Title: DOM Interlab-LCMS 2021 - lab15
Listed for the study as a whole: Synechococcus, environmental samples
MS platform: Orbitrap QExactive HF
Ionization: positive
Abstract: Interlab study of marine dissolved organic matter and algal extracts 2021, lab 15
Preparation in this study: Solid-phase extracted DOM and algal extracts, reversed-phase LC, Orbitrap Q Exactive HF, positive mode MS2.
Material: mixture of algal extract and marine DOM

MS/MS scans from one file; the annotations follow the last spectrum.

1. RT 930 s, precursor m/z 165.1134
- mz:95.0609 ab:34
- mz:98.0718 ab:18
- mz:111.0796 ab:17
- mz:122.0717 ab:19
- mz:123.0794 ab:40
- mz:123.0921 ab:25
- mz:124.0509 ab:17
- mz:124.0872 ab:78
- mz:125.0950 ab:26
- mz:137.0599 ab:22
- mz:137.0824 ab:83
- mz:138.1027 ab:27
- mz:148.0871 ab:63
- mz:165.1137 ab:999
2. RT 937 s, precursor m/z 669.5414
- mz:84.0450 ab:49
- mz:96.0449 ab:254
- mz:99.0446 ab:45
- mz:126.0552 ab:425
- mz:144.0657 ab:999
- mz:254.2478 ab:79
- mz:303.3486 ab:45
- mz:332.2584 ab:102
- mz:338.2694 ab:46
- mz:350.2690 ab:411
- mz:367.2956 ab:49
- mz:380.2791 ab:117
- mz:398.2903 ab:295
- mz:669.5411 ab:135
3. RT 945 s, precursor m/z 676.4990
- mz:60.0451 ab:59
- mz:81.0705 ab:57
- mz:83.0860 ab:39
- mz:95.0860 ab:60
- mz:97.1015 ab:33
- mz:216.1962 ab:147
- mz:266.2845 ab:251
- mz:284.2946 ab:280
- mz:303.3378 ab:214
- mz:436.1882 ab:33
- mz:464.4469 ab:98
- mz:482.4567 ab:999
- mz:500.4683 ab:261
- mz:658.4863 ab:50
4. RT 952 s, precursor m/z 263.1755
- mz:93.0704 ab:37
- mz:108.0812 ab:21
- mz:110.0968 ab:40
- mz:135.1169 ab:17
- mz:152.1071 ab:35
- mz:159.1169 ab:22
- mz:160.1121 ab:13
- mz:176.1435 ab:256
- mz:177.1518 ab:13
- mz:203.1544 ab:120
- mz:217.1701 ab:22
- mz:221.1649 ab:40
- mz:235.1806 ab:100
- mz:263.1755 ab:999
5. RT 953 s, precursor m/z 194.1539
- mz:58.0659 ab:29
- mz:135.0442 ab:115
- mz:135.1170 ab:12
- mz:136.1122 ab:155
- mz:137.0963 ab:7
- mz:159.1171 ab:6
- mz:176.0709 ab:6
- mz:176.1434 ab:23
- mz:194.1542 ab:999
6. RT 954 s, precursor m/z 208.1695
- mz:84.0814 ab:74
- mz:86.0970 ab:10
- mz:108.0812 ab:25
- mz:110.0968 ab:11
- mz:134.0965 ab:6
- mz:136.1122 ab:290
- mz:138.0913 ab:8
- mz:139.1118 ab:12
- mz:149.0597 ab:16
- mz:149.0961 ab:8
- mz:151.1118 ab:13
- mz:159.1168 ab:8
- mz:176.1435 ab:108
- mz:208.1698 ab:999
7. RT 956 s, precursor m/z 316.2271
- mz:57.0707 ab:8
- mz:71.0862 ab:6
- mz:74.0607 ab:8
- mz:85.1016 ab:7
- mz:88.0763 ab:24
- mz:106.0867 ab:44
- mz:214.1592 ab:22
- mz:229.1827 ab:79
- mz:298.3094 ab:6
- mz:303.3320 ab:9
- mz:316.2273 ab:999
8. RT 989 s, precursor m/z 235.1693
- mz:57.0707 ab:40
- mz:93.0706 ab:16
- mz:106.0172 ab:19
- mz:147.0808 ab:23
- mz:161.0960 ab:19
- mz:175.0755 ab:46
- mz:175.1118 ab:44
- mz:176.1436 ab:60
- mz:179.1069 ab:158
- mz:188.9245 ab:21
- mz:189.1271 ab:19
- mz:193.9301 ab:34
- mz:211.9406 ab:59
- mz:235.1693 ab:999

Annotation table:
1 (165.1134): Ion formula C8H13N4+; adduct and structure open. Confidence 0.98.
Annotated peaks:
95.0609 C5H7N2+ (loss of C3H6N2)
98.0718 C4H8N3+ (loss of C4H5N)
122.0717 C6H8N3+ (loss of C2H5N)
123.0794 C6H9N3+•
123.0921 C7H11N2+ (loss of CH2N2)
124.0872 C6H10N3+ (loss of C2H3N)
137.0824 C6H9N4+ (loss of C2H4)
138.1027 C7H12N3+ (loss of HCN)
148.0871 C8H10N3+ (loss of NH3)
165.1137 precursor
2 (669.5414): Tentative composition C38H73N2O7+. Confidence 0.56.
Annotated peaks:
84.0450 C4H6NO+
96.0449 C5H6NO+
99.0446 C5H7O2+
126.0552 C6H8NO2+
144.0657 C6H10NO3+
254.2478 C16H32NO+
332.2584 C21H34NO2+
338.2694 C20H36NO3+
350.2690 C21H36NO3+
367.2956 C21H39N2O3+
398.2903 C22H40NO5+
669.5411 precursor
3 (676.4990): Ion C36H70NO10+, likely [M+H]+ of C36H69NO10; structure open. Confidence 0.94.
Candidates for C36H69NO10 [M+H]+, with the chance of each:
0.19 CCCCCCCCCCCCCCCC(O)C(COC1OC(C(=O)O)C(O)C(O)C1O)NC(=O)C(O)CCCCCCCCCC (in silico)
0.81 none of these
Annotated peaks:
60.0451 C2H6NO+
81.0705 C6H9+
95.0860 C7H11+
216.1962 C12H26NO2+
266.2845 C18H36N+
284.2946 C18H38NO+
464.4469 C30H58NO2+
482.4567 C30H60NO3+
500.4683 C30H62NO4+
4 (263.1755): Ion formula C15H23N2O2+; adduct and structure open. Confidence 0.94.
Annotated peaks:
93.0704 C7H9+
108.0812 C7H10N+
110.0968 C7H12N+
135.1169 C10H15+
152.1071 C9H14NO+
159.1169 C12H15+
160.1121 C11H14N+
176.1435 C12H18N+ (loss of C3H5NO2)
203.1544 C13H19N2+ (loss of C2H4O2)
217.1701 C14H21N2+ (loss of CH2O2)
221.1649 C13H21N2O+ (loss of C2H2O)
235.1806 C14H23N2O+ (loss of CO)
263.1755 precursor
5 (194.1539): Ion formula C12H20NO+; adduct and structure open. Confidence 0.98.
Annotated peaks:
58.0659 C3H8N+
135.1170 C10H15+ (loss of C2H5NO)
136.1122 C9H14N+ (loss of C3H6O)
137.0963 C9H13O+ (loss of C3H7N)
176.1434 C12H18N+ (loss of H2O)
194.1542 precursor
6 (208.1695): Ion formula C13H22NO+; adduct and structure open.
Annotated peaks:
84.0814 C5H10N+
108.0812 C7H10N+
136.1122 C9H14N+ (loss of C4H8O)
139.1118 C9H15O+ (loss of C4H7N)
151.1118 C10H15O+ (loss of C3H7N)
176.1435 C12H18N+ (loss of CH4O)
208.1698 precursor
7 (316.2271): Ion formula C20H30NO2+; adduct and structure open.
Annotated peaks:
57.0707 C4H9+
71.0862 C5H11+
74.0607 C3H8NO+
85.1016 C6H13+
88.0763 C4H10NO+
106.0867 C4H12NO2+
214.1592 C15H20N+
229.1827 C16H23N+•
316.2273 precursor
8 (235.1693): Ion formula C15H23O2+; adduct and structure open.
Candidates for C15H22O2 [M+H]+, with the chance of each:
0.09 Petasol, C=C(C)C1CC2(C)C(=CC1=O)CCC(O)C2C
0.05 3,5-Di-tert-butylsalicylaldehyde, CC(C)(C)c1cc(C=O)c(O)c(C(C)(C)C)c1
0.86 none of these
Annotated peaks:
57.0707 C4H9+
93.0706 C7H9+
147.0808 C10H11O+ (loss of C5H12O)
161.0960 C11H13O+ (loss of C4H10O)
175.1118 C12H15O+ (loss of C3H8O)
179.1069 C11H15O2+ (loss of C4H8)
189.1271 C13H17O+ (loss of C2H6O)
235.1693 precursor
